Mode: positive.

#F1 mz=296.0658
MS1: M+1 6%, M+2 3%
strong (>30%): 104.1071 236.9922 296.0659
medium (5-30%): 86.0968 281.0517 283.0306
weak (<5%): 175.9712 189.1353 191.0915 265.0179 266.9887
[M+K]+ of C8H20NO6P: Glycero-3-phosphocholine, C[N+](C)(C)CCOP(=O)([O-])OCC(O)CO. Class: Glycerophospholipids. Observed at 0.6 min. Energy setting: 32.
Peaks: 296.0659 = precursor; 236.9922 = C5H11KO6P+ (*CCOP(=O)([O-])OCC(O)CO); 104.1071 = C5H14NO+ choline; 86.0968 = C5H12N+
Structure candidates for C8H20NO6P [M+K]+, most likely first: Glycero-3-phosphocholine, C[N+](C)(C)CCOP(=O)([O-])OCC(O)CO, p=0.94; something else, p=0.06

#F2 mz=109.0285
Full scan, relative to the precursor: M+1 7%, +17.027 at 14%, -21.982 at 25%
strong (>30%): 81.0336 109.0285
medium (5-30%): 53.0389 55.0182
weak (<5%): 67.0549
The ion is C6H5O2+. Observed at 0.6 min. Energy setting: 32.
Peaks: 109.0285 = precursor; 81.0336 = C5H5O+ (loss of CO); 55.0182 = C3H3O+ (loss of C3H2O); 53.0389 = C4H5+ (loss of C2O2)

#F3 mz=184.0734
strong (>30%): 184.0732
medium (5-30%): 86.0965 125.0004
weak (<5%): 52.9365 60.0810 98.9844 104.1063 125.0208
The ion is C7H15KNO2+. Another ion of the same compound would help confirm this. Observed at 0.7 min. Energy setting: 32.
Peaks: 184.0732 = precursor; 125.0004 = C4H6KO2+ (loss of C3H9N); 104.1063 = C5H14NO+ (loss of C2HKO); 98.9844 = C2H4KO2+ (loss of C5H11N); 86.0965 = C5H12N+ (loss of C2H3KO2); 60.0810 = C3H10N+

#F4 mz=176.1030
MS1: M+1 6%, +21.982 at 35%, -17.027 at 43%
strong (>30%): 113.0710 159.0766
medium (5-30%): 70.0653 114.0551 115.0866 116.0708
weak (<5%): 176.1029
C6H13N3O3, seen as [M+H]+. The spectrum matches Citrulline, N=C(O)NCCCC(N)C(=O)O (MSI level 2). Belongs to Organic acids and derivatives / Carboxylic acids and derivatives. Observed at 0.7 min. Energy setting: 32.
Peaks: 176.1029 = precursor; 159.0766 = C6H11N2O3+ (loss of NH3); 116.0708 = C5H10NO2+ (*CCCC(N)C(=O)O); 115.0866 = C5H11N2O+ (loss of CH3NO2); 114.0551 = C5H8NO2+ (loss of CH6N2O); 113.0710 = C5H9N2O+ (loss of CH5NO2); 70.0653 = C4H8N+

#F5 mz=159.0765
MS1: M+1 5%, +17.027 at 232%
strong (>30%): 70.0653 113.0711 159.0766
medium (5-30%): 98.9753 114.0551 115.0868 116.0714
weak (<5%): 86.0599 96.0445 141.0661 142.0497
The ion is C6H11N2O3+. Class: Carboxylic acids and derivatives. Observed at 0.7 min. Energy setting: 32.
Peaks: 159.0766 = precursor; 116.0714 = C5H10NO2+ (loss of HNCO); 115.0868 = C5H11N2O+ (loss of CO2); 114.0551 = C5H8NO2+ (loss of CH3NO); 113.0711 = C5H9N2O+ (loss of CH2O2); 86.0599 = C4H8NO+ (loss of C2H3NO2); 70.0653 = C4H8N+ (loss of C2H3NO3)

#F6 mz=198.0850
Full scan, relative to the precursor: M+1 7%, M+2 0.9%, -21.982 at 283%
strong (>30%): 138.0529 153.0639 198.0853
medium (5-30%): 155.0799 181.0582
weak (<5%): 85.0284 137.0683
Citrulline, C6H13N3O3, [M+Na]+, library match (level 2). SMILES C(N)(CCCNC(=N)O)C(=O)O. (Organic acids and derivatives / Carboxylic acids and derivatives). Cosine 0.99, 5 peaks. Observed at 0.7 min. Energy setting: 32.
Peaks: 198.0853 = precursor; 181.0582 = C6H10N2NaO3+ (loss of NH3); 155.0799 = C5H12N2NaO2+ (loss of HNCO); 153.0639 = C5H10N2NaO2+ (loss of CH3NO); 138.0529 = C5H9NNaO2+ (loss of CH4N2O); 137.0683 = C5H10N2NaO+ (loss of CH3NO2)

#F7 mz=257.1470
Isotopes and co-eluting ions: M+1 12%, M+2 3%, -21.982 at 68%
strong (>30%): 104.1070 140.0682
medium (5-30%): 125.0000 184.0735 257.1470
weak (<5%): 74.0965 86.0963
The ion is C10H22N2NaO4+. Class: Carboxylic acids and derivatives. Observed at 0.7 min. Energy setting: 32.
Peaks: 257.1470 = precursor; 140.0682 = C5H11NNaO2+; 104.1070 = C5H14NO+

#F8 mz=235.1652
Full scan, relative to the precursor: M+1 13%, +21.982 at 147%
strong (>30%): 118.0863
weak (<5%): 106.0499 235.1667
The ion is C10H23N2O4+. Observed at 0.7 min. Energy setting: 32.
Peaks: 235.1667 = precursor; 118.0863 = C5H12NO2+

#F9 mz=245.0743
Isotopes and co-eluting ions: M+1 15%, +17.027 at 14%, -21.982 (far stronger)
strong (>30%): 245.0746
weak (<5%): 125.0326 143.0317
The ion is C7H14N2NaO6+. Class: Organooxygen compounds. Observed at 0.7 min. Energy setting: 32.
Peaks: 245.0746 = precursor; 143.0317 = C4H8NaO4+; 125.0326 = C3H6N2NaO2+

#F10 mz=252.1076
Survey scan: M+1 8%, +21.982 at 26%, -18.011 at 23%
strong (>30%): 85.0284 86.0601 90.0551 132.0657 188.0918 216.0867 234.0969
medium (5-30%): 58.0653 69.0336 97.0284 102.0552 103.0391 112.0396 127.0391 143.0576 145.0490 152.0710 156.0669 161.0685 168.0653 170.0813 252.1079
Ion C9H18NO7+, likely [M+H]+ of C9H17NO7; structure open. Observed at 0.7 min. Energy setting: 32.
Peaks: 252.1079 = precursor; 234.0969 = C9H16NO6+ (loss of H2O); 216.0867 = C9H14NO5+ (loss of 2 H2O); 188.0918 = C8H14NO4+ (loss of CH2O2 + H2O); 170.0813 = C8H12NO3+ (loss of CH6O4); 168.0653 = C8H10NO3+ (loss of CH8O4); 152.0710 = C8H10NO2+; 145.0490 = C6H9O4+; 132.0657 = C5H10NO3+; 127.0391 = C6H7O3+; 112.0396 = C5H6NO2+; 103.0391 = C4H7O3+; 102.0552 = C4H8NO2+; 97.0284 = C5H5O2+; 90.0551 = C3H8NO2+; 86.0601 = C4H8NO+; 85.0284 = C4H5O2+; 69.0336 = C4H5O+; 58.0653 = C3H8N+
Structure candidates for C9H17NO7 [M+H]+, most likely first: CC(NC(C=O)C(O)C(O)C(O)CO)C(=O)O, p=0.10; N-(1-deoxy-fructopyranos-1-yl)-alanine betaine, CC(NCC1(O)OCC(O)C(O)C1O)C(=O)O, p=0.06; N-(1-Deoxy-1-fructosyl)alanine, CC(NCC1(O)OC(CO)C(O)C1O)C(=O)O, p=0.05; something else, p=0.79

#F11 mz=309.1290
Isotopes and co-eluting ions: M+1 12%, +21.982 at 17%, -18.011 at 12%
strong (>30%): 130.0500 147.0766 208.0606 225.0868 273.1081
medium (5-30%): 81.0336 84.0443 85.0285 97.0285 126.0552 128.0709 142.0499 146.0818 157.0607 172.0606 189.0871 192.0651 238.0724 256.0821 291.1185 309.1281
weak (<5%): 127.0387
Ion C11H21N2O8+, likely [M+H]+ of C11H20N2O8; structure open. Class: Carboxylic acids and derivatives. Observed at 0.7 min. Energy setting: 32.
Peaks: 309.1281 = precursor; 291.1185 = C11H19N2O7+ (loss of H2O); 273.1081 = C11H17N2O6+ (loss of 2 H2O); 256.0821 = C11H14NO6+ (loss of 2 H2O + NH3); 225.0868 = C10H13N2O4+ (loss of CH8O4); 208.0606 = C10H10NO4+; 192.0651 = C10H10NO3+; 189.0871 = C7H13N2O4+; 172.0606 = C7H10NO4+; 157.0607 = C6H9N2O3+; 147.0766 = C5H11N2O3+; 146.0818 = C6H12NO3+; 142.0499 = C6H8NO3+; 130.0500 = C5H8NO3+; 128.0709 = C6H10NO2+; 127.0387 = C6H7O3+; 126.0552 = C6H8NO2+; 97.0285 = C5H5O2+; 85.0285 = C4H5O2+; 84.0443 = C4H6NO+; 81.0336 = C5H5O+
Structure candidates for C11H20N2O8 [M+H]+, most likely first: NC(=O)CCC(NCC1(O)OCC(O)C(O)C1O)C(=O)O, p=0.12; NC(=O)CCC(NCC(=O)C(O)C(O)C(O)CO)C(=O)O, p=0.10; NC(=O)CCC(NC(C=O)C(O)C(O)C(O)CO)C(=O)O (in silico), p=0.09; NC(=O)CCC(NC1OC(CO)C(O)C(O)C1O)C(=O)O, p=0.05; something else, p=0.64

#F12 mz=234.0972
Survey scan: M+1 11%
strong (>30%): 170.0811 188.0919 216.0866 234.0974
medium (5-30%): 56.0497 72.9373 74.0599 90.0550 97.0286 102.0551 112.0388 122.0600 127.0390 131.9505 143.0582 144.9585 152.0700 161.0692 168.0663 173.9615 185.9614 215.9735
The ion is C9H16NO6+. Class: Carboxylic acids and derivatives. May be an in-source fragment of F10. Observed at 0.7 min. Energy setting: 32.
Peaks: 234.0974 = precursor; 216.0866 = C9H14NO5+ (loss of H2O); 188.0919 = C8H14NO4+ (loss of CH2O2); 170.0811 = C8H12NO3+ (loss of CH2O2 + H2O); 168.0663 = C8H10NO3+ (loss of CH6O3); 152.0700 = C8H10NO2+ (loss of CH6O4); 127.0390 = C6H7O3+; 122.0600 = C7H8NO+; 112.0388 = C5H6NO2+; 102.0551 = C4H8NO2+; 97.0286 = C5H5O2+; 90.0550 = C3H8NO2+; 74.0599 = C3H8NO+; 56.0497 = C3H6N+

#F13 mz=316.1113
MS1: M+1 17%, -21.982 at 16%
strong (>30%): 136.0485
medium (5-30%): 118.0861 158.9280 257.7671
The ion is C10H19N3NaO7+. Another ion of the same compound would help confirm this. Observed at 0.7 min. Energy setting: 32.
Peaks: 136.0485 = C4H7N3NaO+; 118.0861 = C5H12NO2+

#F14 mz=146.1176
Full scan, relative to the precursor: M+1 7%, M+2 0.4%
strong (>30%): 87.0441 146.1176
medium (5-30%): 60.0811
The ion is C7H16NO2+. Observed at 0.7 min. Energy setting: 32.
Peaks: 146.1176 = precursor; 87.0441 = C4H7O2+ (loss of C3H9N); 60.0811 = C3H10N+ (loss of C4H6O2)
Structure candidates for C7H16NO2 [M]+, most likely first: Deoxycarnitine, C[N+](C)(C)CCCC(=O)O, p=0.41; Acetylcholine, CC(=O)OCC[N+](C)(C)C, p=0.32; something else, p=0.27

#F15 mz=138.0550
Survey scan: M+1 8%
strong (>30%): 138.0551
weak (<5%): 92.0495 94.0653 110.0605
The ion is C7H8NO2+. Class: Pyridines and derivatives. Observed at 0.7 min. Energy setting: 32.
Peaks: 138.0551 = precursor; 110.0605 = C6H8NO+ (loss of CO); 94.0653 = C6H8N+ (loss of CO2); 92.0495 = C6H6N+ (loss of CH2O2)

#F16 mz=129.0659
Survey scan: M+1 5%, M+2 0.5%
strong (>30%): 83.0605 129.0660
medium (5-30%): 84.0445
The ion is C5H9N2O2+. Class: Carboxylic acids and derivatives. Observed at 0.7 min. Energy setting: 32.
Peaks: 129.0660 = precursor; 84.0445 = C4H6NO+ (loss of CH3NO); 83.0605 = C4H7N2+ (loss of CH2O2)

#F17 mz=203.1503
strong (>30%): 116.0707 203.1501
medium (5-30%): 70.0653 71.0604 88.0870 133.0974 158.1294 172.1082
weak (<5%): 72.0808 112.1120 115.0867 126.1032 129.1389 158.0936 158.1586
Level 2: Symmetric dimethylarginine | C8H18N4O2 | [M+H]+ | CN=C(NC)NCCCC(N)C(=O)O The isomer N,N-dimethylarginine (CN(C)C(=N)NCCCC(N)C(=O)O) fits about as well. Belongs to Carboxylic acids and derivatives. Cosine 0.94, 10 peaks. Observed at 0.7 min. Energy setting: 32.
Peaks: 203.1501 = precursor; 172.1082 = C7H14N3O2+ (loss of CH5N); 158.1294 = C7H16N3O+ (loss of CH3NO); 133.0974 = C5H13N2O2+ (loss of C3H6N2); 126.1032 = C6H12N3+ (loss of C2H7NO2); 116.0707 = C5H10NO2+ (loss of C3H9N3); 115.0867 = C5H11N2O+ (loss of C3H8N2O); 88.0870 = C3H10N3+; 72.0808 = C4H10N+; 71.0604 = C3H7N2+; 70.0653 = C4H8N+

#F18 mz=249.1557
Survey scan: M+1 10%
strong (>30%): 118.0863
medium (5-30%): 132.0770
The ion is C9H21N4O4+. Another ion of the same compound would help confirm this. Observed at 0.7 min. Energy setting: 32.
Peaks: 132.0770 = C4H10N3O2+; 118.0863 = C5H12NO2+

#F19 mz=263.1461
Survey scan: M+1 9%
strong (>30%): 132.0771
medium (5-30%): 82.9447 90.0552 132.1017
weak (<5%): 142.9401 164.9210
The ion is C8H19N6O4+. Class: Carboxylic acids and derivatives. Observed at 0.7 min. Energy setting: 32.
Peaks: 132.0771 = C4H10N3O2+; 90.0552 = C3H8NO2+

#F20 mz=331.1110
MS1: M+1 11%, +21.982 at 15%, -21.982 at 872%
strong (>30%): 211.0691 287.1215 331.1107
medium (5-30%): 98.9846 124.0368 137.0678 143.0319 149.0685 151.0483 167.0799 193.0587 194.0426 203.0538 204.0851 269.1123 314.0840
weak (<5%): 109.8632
Ion C11H20N2NaO8+, likely [M+Na]+ of C11H20N2O8; structure open. Class: Carboxylic acids and derivatives. Observed at 0.7 min. Energy setting: 32.
Peaks: 331.1107 = precursor; 314.0840 = C11H17NNaO8+ (loss of NH3); 287.1215 = C10H20N2NaO6+ (loss of CO2); 211.0691 = C7H12N2NaO4+; 204.0851 = C6H15NNaO5+; 194.0426 = C7H9NNaO4+; 193.0587 = C7H10N2NaO3+; 167.0799 = C6H12N2NaO2+; 151.0483 = C5H8N2NaO2+; 149.0685 = C6H10N2NaO+; 143.0319 = C4H8NaO4+; 137.0678 = C5H10N2NaO+; 124.0368 = C4H7NNaO2+
Structure candidates for C11H20N2O8 [M+Na]+, most likely first: NC(=O)CCC(NC(C=O)C(O)C(O)C(O)CO)C(=O)O (in silico), p=0.18; something else, p=0.82

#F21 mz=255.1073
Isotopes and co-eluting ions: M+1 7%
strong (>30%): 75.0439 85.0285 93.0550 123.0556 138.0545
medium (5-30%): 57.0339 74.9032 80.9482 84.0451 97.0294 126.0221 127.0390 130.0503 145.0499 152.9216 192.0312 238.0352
Ion C9H19O8+, likely [M+H]+ of C9H18O8; structure open. Observed at 0.7 min. Energy setting: 32.
Peaks: 145.0499 = C6H9O4+; 127.0390 = C6H7O3+; 97.0294 = C5H5O2+; 93.0550 = C3H9O3+; 85.0285 = C4H5O2+; 75.0439 = C3H7O2+; 57.0339 = C3H5O+
Structure candidates for C9H18O8 [M+H]+, most likely first: OCC(O)COC1OC(CO)C(O)C(O)C1O, p=0.47; 2-(alpha-galactosyl)glycerol, OCC(CO)OC1OC(CO)C(O)C(O)C1O, p=0.23; 6-(2,3-dihydroxypropoxymethyl)oxane-2,3,4,5-tetrol, OCC(O)COCC1OC(O)C(O)C(O)C1O, p=0.04; something else, p=0.26

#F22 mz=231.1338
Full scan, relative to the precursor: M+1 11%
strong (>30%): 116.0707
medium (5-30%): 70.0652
The ion is C10H19N2O4+. Class: Carboxylic acids and derivatives. Observed at 0.7 min. Energy setting: 32.
Peaks: 116.0707 = C5H10NO2+; 70.0652 = C4H8N+

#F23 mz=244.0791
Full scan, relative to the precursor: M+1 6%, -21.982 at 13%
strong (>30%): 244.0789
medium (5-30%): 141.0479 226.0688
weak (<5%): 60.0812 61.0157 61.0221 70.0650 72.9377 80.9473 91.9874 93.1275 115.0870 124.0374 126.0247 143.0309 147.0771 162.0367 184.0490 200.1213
Ion C8H15NNaO6+, likely [M+Na]+ of C8H15NO6; structure open. Class: Organooxygen compounds. Observed at 0.7 min. Energy setting: 32.
Peaks: 244.0789 = precursor; 226.0688 = C8H13NNaO5+ (loss of H2O); 162.0367 = C3H9NNaO5+ (loss of C5H6O); 143.0309 = C4H8NaO4+; 124.0374 = C4H7NNaO2+; 70.0650 = C4H8N+; 60.0812 = C3H10N+
Structure candidates for C8H15NO6 [M+Na]+, most likely first: N-Acetyl-D-Mannosamine, CC(=O)NC(C=O)C(O)C(O)C(O)CO, p=0.24; N-acetylglucosamine, CC(=O)NC1C(O)OC(CO)C(O)C1O, p=0.08; CN(C=O)C1C(O)OC(CO)C(O)C1O, p=0.04; something else, p=0.64

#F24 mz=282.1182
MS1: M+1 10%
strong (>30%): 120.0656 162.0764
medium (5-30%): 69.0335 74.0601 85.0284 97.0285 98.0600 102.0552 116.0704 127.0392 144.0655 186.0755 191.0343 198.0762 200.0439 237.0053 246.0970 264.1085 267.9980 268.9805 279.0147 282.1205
Ion C10H20NO8+, likely [M+H]+ of C10H19NO8; structure open. Observed at 0.7 min. Energy setting: 32.
Peaks: 282.1205 = precursor; 264.1085 = C10H18NO7+ (loss of H2O); 246.0970 = C10H16NO6+ (loss of 2 H2O); 198.0762 = C9H12NO4+ (loss of CH8O4); 186.0755 = C8H12NO4+ (loss of C2H8O4); 162.0764 = C6H12NO4+; 144.0655 = C6H10NO3+; 127.0392 = C6H7O3+; 120.0656 = C4H10NO3+; 116.0704 = C5H10NO2+; 102.0552 = C4H8NO2+; 98.0600 = C5H8NO+; 97.0285 = C5H5O2+; 85.0284 = C4H5O2+; 74.0601 = C3H8NO+; 69.0335 = C4H5O+
Structure candidates for C10H19NO8 [M+H]+, most likely first: CC(O)C(NC1OC(CO)C(O)C(O)C1O)C(=O)O, p=0.40; CC(O)C(NC1(CO)OC(CO)C(O)C1O)C(=O)O, p=0.04; O-(alpha-mannosyl)-threonine, CC(OC1OC(CO)C(O)C(O)C1O)C(N)C(=O)O, p=0.04; something else, p=0.52

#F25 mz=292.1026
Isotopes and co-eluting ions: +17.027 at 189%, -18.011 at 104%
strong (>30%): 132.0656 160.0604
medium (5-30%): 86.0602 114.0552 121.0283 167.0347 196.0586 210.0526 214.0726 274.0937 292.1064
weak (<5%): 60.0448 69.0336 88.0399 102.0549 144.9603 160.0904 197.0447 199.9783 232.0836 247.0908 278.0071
The ion is C11H18NO8+. Observed at 0.8 min. Energy setting: 32.
Peaks: 292.1064 = precursor; 197.0447 = C9H9O5+ (loss of C2H9NO3); 167.0347 = C8H7O4+; 160.0604 = C6H10NO4+; 132.0656 = C5H10NO3+; 121.0283 = C7H5O2+; 114.0552 = C5H8NO2+; 88.0399 = C3H6NO2+; 86.0602 = C4H8NO+

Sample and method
Sample origin: Homo sapiens
Acquired on: Thermo Q Exactive HF-X Orbitrap
Run type: standard
Material: NIST SRM 1950 blood plasma
Sample: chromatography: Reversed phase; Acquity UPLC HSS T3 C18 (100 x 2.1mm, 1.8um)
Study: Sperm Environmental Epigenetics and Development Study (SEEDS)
